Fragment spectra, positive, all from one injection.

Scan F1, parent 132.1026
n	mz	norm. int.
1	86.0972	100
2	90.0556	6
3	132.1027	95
Ion C6H14NO2+, likely [M+H]+ of C6H13NO2; structure open. Observed at 0.3 min.
Peak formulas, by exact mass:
- m/z 132.1027 C6H14NO2+ (precursor)
- m/z 90.0556 C3H8NO2+ loss of C3H6
- m/z 86.0972 C5H12N+ loss of CH2O2
Ranked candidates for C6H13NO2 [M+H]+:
- 0.10 2-(propylamino)propanoic acid, CCCNC(C)C(=O)O
- 0.09 Leucine, CC(C)CC(N)C(=O)O
- 0.81 other

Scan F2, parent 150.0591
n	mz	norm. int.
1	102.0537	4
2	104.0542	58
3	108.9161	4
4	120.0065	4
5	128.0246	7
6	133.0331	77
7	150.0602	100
C5H11NO2S, seen as [M+H]+; assigned to Methionine, CSCCC(N)C(=O)O. Class: Carboxylic acids and derivatives. Observed at 0.3 min.
Peak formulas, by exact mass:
- m/z 150.0602 C5H12NO2S+ (precursor)
- m/z 133.0331 C5H9O2S+ loss of NH3
- m/z 104.0542 C4H10NS+ loss of CH2O2
Ranked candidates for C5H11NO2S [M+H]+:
- 0.90 Methionine, CSCCC(N)C(=O)O
- 0.10 other

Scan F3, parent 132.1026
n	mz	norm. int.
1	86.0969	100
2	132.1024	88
Ion C6H14NO2+, likely [M+H]+ of C6H13NO2; structure open. Observed at 0.3 min.
Peak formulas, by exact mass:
- m/z 132.1024 C6H14NO2+ (precursor)
- m/z 86.0969 C5H12N+ loss of CH2O2
Ranked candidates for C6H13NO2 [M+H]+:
- 0.30 Isoleucine, CCC(C)C(N)C(=O)O
- 0.05 Leucine, CC(C)CC(N)C(=O)O
- 0.03 2-(propylamino)propanoic acid, CCCNC(C)C(=O)O
- 0.62 other

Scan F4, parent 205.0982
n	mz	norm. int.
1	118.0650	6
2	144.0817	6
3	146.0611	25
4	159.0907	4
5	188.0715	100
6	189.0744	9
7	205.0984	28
[M+H]+ of Tryptophan (C11H12N2O2); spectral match. NC(Cc1c[nH]c2ccccc12)C(=O)O Alternative with the same formula: O=C(O)CNCc1c[nH]c2ccccc12. Observed at 1.5 min.
Peak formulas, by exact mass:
- m/z 205.0984 C11H13N2O2+ (precursor)
- m/z 188.0715 C11H10NO2+ loss of NH3
- m/z 146.0611 C9H8NO+ loss of C2H5NO
- m/z 144.0817 C10H10N+ loss of CH3NO2
- m/z 118.0650 C8H8N+ loss of C3H5NO2

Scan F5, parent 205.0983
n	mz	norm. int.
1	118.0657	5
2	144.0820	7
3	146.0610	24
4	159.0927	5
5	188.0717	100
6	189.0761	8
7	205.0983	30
C11H12N2O2, seen as [M+H]+. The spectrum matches Tryptophan, NC(Cc1c[nH]c2ccccc12)C(=O)O (MSI level 2). The spectrum does not separate it from O=C(O)CNCc1c[nH]c2ccccc12. Observed at 1.5 min.
Peak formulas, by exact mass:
- m/z 205.0983 C11H13N2O2+ (precursor)
- m/z 188.0717 C11H10NO2+ loss of NH3
- m/z 159.0927 C10H11N2+ loss of CH2O2
- m/z 146.0610 C9H8NO+ loss of C2H5NO
- m/z 144.0820 C10H10N+ loss of CH3NO2
- m/z 118.0657 C8H8N+ loss of C3H5NO2

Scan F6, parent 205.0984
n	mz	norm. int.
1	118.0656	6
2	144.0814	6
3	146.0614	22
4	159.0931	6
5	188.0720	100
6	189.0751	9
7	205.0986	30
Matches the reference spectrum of Tryptophan. Formula C11H12N2O2, ion [M+H]+, structure NC(Cc1c[nH]c2ccccc12)C(=O)O. The isomer O=C(O)CNCc1c[nH]c2ccccc12 fits about as well. Observed at 1.5 min.
Peak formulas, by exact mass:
- m/z 205.0986 C11H13N2O2+ (precursor)
- m/z 188.0720 C11H10NO2+ loss of NH3
- m/z 159.0931 C10H11N2+ loss of CH2O2
- m/z 146.0614 C9H8NO+ loss of C2H5NO
- m/z 144.0814 C10H10N+ loss of CH3NO2
- m/z 118.0656 C8H8N+ loss of C3H5NO2

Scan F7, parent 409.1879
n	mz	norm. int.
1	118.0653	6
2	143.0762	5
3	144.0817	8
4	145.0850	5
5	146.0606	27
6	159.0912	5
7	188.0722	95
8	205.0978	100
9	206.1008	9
The ion is C22H25N4O4+. Class: Indoles and derivatives. Observed at 1.6 min.
Peak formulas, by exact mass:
- m/z 205.0978 C11H13N2O2+
- m/z 188.0722 C11H10NO2+
- m/z 159.0912 C10H11N2+
- m/z 146.0606 C9H8NO+
- m/z 144.0817 C10H10N+
- m/z 118.0653 C8H8N+

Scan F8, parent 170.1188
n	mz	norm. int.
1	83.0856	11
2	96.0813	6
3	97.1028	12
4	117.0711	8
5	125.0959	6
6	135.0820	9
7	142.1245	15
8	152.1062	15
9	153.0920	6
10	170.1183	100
Ion C9H16NO2+, likely [M+H]+ of C9H15NO2; structure open. Observed at 1.9 min.
Peak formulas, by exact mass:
- m/z 170.1183 C9H16NO2+ (precursor)
- m/z 153.0920 C9H13O2+ loss of NH3
- m/z 142.1245 C8H16NO+ loss of CO
- m/z 135.0820 C9H11O+ loss of H2O + NH3
- m/z 125.0959 C8H13O+ loss of CH3NO
- m/z 117.0711 C9H9+ loss of 2 H2O + NH3
- m/z 97.1028 C7H13+ loss of C2H3NO2
- m/z 96.0813 C6H10N+ loss of C3H6O2
- m/z 83.0856 C6H11+ loss of C3H5NO2
Ranked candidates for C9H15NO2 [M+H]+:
- 0.30 Piperidione, CCC1(CC)C(=O)CCNC1=O
- 0.70 other

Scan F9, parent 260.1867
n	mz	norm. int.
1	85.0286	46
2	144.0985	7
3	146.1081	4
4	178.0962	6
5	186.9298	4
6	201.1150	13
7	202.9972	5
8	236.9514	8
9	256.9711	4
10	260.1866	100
The ion is C13H26NO4+. Observed at 2.0 min.
Peak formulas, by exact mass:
- m/z 260.1866 C13H26NO4+ (precursor)
- m/z 85.0286 C4H5O2+

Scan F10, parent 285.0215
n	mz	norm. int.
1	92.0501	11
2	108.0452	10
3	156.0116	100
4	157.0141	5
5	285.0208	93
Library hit: Sulfachloropyridazine; C10H9ClN4O2S; [M+H]+; n1nc(NS(=O)(=O)c2ccc(N)cc2)ccc1Cl. The isomer Sulfaclozine (Nc1ccc(S(=O)(=O)Nc2cncc(Cl)n2)cc1) fits about as well. Observed at 2.0 min.
Peak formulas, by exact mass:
- m/z 285.0208 C10H10ClN4O2S+ (precursor)
- m/z 156.0116 C6H6NO2S+
- m/z 108.0452 C6H6NO+
- m/z 92.0501 C6H6N+

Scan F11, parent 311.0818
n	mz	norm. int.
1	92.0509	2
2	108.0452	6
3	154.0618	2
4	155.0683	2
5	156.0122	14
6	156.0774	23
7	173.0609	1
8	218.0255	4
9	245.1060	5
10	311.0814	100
C12H14N4O4S, seen as [M+H]+. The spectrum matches Sulfadimethoxine, COc1nc(NS(=O)(=O)c2ccc(N)cc2)cc(OC)n1 (MSI level 2). The spectrum does not separate it from Sulfadoxine (COc1ncnc(NS(=O)(=O)c2ccc(N)cc2)c1OC). Observed at 2.4 min.
Peak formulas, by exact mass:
- m/z 311.0814 C12H15N4O4S+ (precursor)
- m/z 245.1060 C12H13N4O2+ loss of H2O2S
- m/z 218.0255 C6H8N3O4S+ loss of C6H7N
- m/z 156.0774 C6H10N3O2+
- m/z 156.0122 C6H6NO2S+
- m/z 154.0618 C6H8N3O2+
- m/z 108.0452 C6H6NO+
- m/z 92.0509 C6H6N+

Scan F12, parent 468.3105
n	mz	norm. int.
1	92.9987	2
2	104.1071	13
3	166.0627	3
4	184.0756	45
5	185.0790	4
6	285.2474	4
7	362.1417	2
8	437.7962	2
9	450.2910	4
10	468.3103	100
[M+H]+ of LPC 14:0, C22H46NO7P (rule-based lipid annotation). Observed at 3.4 min.
Peak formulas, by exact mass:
- m/z 468.3103 C22H47NO7P+ (precursor)
- m/z 166.0627 C5H13NO3P+
- m/z 104.1071 C5H14NO+

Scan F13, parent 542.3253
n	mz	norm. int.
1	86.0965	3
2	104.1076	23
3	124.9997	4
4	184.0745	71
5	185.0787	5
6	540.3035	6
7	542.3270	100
Level 3: LPC 20:5 | C28H48NO7P | [M+H]+. Observed at 3.5 min.
Peak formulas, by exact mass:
- m/z 542.3270 C28H49NO7P+ (precursor)
- m/z 184.0745 C5H15NO4P+
- m/z 124.9997 C2H6O4P+
- m/z 104.1076 C5H14NO+
- m/z 86.0965 C5H12N+

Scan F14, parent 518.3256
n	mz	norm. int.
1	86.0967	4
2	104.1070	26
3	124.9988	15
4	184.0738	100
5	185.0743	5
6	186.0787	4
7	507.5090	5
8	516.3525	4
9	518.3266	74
Lipid: LPC 18:3 (C26H48NO7P, [M+H]+). Double-bond position and branching are not determined. Observed at 3.5 min.
Peak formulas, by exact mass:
- m/z 518.3266 C26H49NO7P+ (precursor)
- m/z 184.0738 C5H15NO4P+
- m/z 104.1070 C5H14NO+
- m/z 86.0967 C5H12N+

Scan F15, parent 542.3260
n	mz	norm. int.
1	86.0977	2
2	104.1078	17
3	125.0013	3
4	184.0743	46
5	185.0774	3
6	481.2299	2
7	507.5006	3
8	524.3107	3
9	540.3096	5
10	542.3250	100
Lipid: LPC 20:5 (C28H48NO7P, [M+H]+). Observed at 3.6 min.
Peak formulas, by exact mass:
- m/z 542.3250 C28H49NO7P+ (precursor)
- m/z 184.0743 C5H15NO4P+
- m/z 125.0013 C2H6O4P+
- m/z 104.1078 C5H14NO+
- m/z 86.0977 C5H12N+

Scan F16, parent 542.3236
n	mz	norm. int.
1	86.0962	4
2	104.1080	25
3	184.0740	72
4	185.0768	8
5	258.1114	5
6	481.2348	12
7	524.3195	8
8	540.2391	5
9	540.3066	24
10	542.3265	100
lysophosphatidylcholine; LPC 20:5; C28H48NO7P; [M+H]+. The chain is known only by its carbons and double bonds. Observed at 3.6 min.
Peak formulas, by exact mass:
- m/z 542.3265 C28H49NO7P+ (precursor)
- m/z 524.3195 C28H47NO6P+ loss of H2O
- m/z 184.0740 C5H15NO4P+
- m/z 104.1080 C5H14NO+
- m/z 86.0962 C5H12N+

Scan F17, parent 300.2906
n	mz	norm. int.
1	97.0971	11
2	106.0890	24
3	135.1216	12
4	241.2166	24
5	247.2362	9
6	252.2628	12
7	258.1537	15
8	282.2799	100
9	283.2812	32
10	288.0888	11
The ion is C18H38NO2+. Observed at 3.6 min.
Peak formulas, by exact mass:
- m/z 282.2799 C18H36NO+ loss of H2O
- m/z 241.2166 C15H29O2+ loss of C3H9N

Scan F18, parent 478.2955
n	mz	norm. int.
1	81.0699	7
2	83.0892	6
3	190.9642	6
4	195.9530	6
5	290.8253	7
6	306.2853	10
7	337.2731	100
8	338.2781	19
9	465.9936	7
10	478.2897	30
Fragments are those of a lysophosphatidylethanolamine. Mass fits LPE 18:2, C23H44NO7P, as [M+H]+. The chain is known only by its carbons and double bonds. Observed at 3.7 min.
Peak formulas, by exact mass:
- m/z 478.2897 C23H45NO7P+ (precursor)
- m/z 337.2731 C21H37O3+
- m/z 81.0699 C6H9+

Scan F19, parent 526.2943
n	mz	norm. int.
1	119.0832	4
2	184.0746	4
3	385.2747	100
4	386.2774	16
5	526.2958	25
lysophosphatidylethanolamine; LPE 22:6; C27H44NO7P; [M+H]+. Observed at 3.7 min.
Peak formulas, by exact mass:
- m/z 526.2958 C27H45NO7P+ (precursor)
- m/z 385.2747 C25H37O3+

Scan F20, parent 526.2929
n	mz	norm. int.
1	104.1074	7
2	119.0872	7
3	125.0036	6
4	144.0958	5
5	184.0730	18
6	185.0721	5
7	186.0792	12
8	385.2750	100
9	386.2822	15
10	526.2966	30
The ion is C27H45NO7P+. Observed at 3.8 min.
Peak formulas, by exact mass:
- m/z 526.2966 C27H45NO7P+ (precursor)
- m/z 386.2822 C21H41NO3P+
- m/z 385.2750 C25H37O3+
- m/z 184.0730 C5H15NO4P+
- m/z 119.0872 C9H11+
- m/z 104.1074 C5H14NO+

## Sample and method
Organism: Mus musculus
Acquired on: Bruker impact HD (Q-TOF)
Preparation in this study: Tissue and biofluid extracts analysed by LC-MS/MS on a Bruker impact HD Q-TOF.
This injection: treatment: poly(I:C) (maternal immune stimulation); time: embryonic day 17.5; material: serum
Study: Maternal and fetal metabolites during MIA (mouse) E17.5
Tags: Microbiome, pregnancy, fetomaternal
